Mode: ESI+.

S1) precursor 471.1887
471.1888=1000 precursor; 263.0800=879; 301.0942=851 C12H10FN8O+; 245.0693=772; 319.1048=377; 227.0583=221; 283.0849=173; 302.0987=134; 245.1388=114; 264.0824=103; 227.1283=98 C13H15N4+; 125.0951=98 C8H13O+; 246.0736=97; 259.0862=95; 281.0901=95; 209.0492=68 C13H6FN2+; 415.1611=55; 189.1113=55 C9H17O4+; 261.1096=51 C8H14FN6O3+; 469.2312=46; 133.1001=46 C10H13+; 121.1014=44
Best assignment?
Level 4: C21H23FN8O4 | [M+H]+. RT 293 s.

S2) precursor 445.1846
151.0389=1000 C8H7O3+; 247.1333=627; 303.0860=445 C16H15O6+; 123.0435=438 C7H7O2+; 275.1267=413 C16H19O4+; 181.0500=238; 293.1376=205 C16H21O5+; 163.0366=195; 153.0540=184 C8H9O3+; 139.0395=178; 147.0434=170 C9H7O2+; 165.0546=169 C9H9O3+; 177.0541=145 C10H9O3+; 257.1152=141 C16H17O3+; 233.0786=127; 152.0428=126; 409.1628=119 C24H25O6+ loss of 2 H2O; 304.0888=113; 285.0745=106 C16H13O5+; 179.0712=88; 443.3389=80; 276.1324=79
Annotation?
Composition C24H29O8+; not identified further. Estimated probability 0.97. RT 196 s.

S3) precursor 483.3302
429.2985=1000 C27H41O4+ loss of 3 H2O; 447.3083=837 C27H43O5+ loss of 2 H2O; 419.3185=452; 401.3026=376 C26H41O3+ loss of CH6O4; 465.3185=368 C27H45O6+ loss of H2O; 448.3145=323; 430.3003=249; 189.1139=185; 125.0947=178 C8H13O+; 149.0591=168 C9H9O2+; 411.2884=163 C27H39O3+ loss of H8O4; 123.0798=141 C8H11O+; 291.2309=135 C19H31O2+; 481.3011=115; 481.2684=114; 466.3244=112; 402.3046=103; 135.0817=96; 319.2265=94 C20H31O3+; 287.2026=93; 95.0844=92 C7H11+; 149.0952=88 C10H13O+
Best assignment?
Composition C27H47O7+; not identified further. Estimated probability 0.99. RT 381 s.

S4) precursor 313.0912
149.0593=1000 C9H9O2+; 105.0328=369 C7H5O+; 151.0397=169; 150.0627=59
What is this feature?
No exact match. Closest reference: 2-Acetyl-5-hydroxy-3-methylphenyl beta-D-glucopyranoside, CC(=O)c1c(C)cc(O)cc1OC1OC(CO)C(O)C(O)C1O ([M+H]+ 329.1231), shifted by -16.0313 (-CH4). That gives C14H16O8 ([M+H]+). The formula is firmer than the structure. RT 227 s.

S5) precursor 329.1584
149.0588=1000 C9H9O2+; 107.0485=392 C7H7O+; 105.0333=226 C7H5O+; 173.0594=94 C11H9O2+; 149.0959=91 C10H13O+; 131.0479=49 C9H7O+; 233.0813=42; 150.0638=40; 145.0621=33; 85.0297=31; 95.0485=24; 108.0519=22
Best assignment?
Likely formula C16H24O7 ([M+H]+, ion C16H25O7+). Estimated probability 0.93. RT 148 s.
Structure candidates for C16H24O7 [M+H]+, most likely first: Rhododendrin, CC(CCc1ccc(O)cc1)OC1OC(CO)C(O)C(O)C1O, p=47%; CC(O)CCc1ccc(OC2OC(CO)C(O)C(O)C2O)cc1, p=8%; none of these, p=45%

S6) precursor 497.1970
497.1990=1000 precursor; 437.1776=866; 377.1548=514 C18H26NaO7+; 117.0699=289 C9H9+; 175.1114=277 C12H15O+; 317.1345=222 C16H22NaO5+; 438.1834=181; 257.1146=161 C14H18NaO3+; 259.0946=142 C15H15O4+; 495.2239=121; 95.0492=120 C6H7O+; 495.2805=120; 131.0857=118 C10H11+; 157.0987=115; 261.1122=114; 378.1600=111; 235.1325=102 C14H19O3+; 149.0609=94; 183.1047=86; 133.1012=84 C10H13+; 95.0855=66 C7H11+; 149.0934=64 C8H14NaO+
What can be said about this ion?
Likely formula C22H34O11 ([M+Na]+, ion C22H34NaO11+). Estimated probability 0.93. RT 288 s.

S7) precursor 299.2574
95.0852=1000 C7H11+; 81.0693=679 C6H9+; 109.1010=621 C8H13+; 141.1289=342; 123.1157=324 C9H15+; 93.0687=324 C7H9+; 107.0854=263 C8H11+; 155.1424=261 C10H19O+; 133.1016=255 C10H13+; 71.0855=248 C5H11+; 137.1302=247; 83.0846=246 C6H11+; 121.1007=233 C9H13+; 97.1004=221 C7H13+; 119.0847=219 C9H11+; 105.0691=206 C8H9+; 85.1011=205 C6H13+; 135.1161=190 C10H15+; 147.1156=174 C11H15+; 245.2257=142 C18H29+ loss of 3 H2O; 67.0543=141 C5H7+; 79.0533=137 C6H7+
What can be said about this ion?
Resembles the [M+H]+ spectrum of FA 18:2;O (m/z 297.2424); the precursor differs by +H2. Ion C18H35O3+, neutral C18H34O3. Likely change: two more hydrogens (a reduced form). The formula is firmer than the structure. RT 373 s.

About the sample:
Species: Homo sapiens
Acquired on: maXis
Preparation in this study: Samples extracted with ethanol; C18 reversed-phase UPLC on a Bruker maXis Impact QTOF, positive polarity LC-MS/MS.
Method: C18 RP-UPLC maXis Impact positive mode
Clinical group: healthy late preterm infant
Material: oral cavity swab
Tags: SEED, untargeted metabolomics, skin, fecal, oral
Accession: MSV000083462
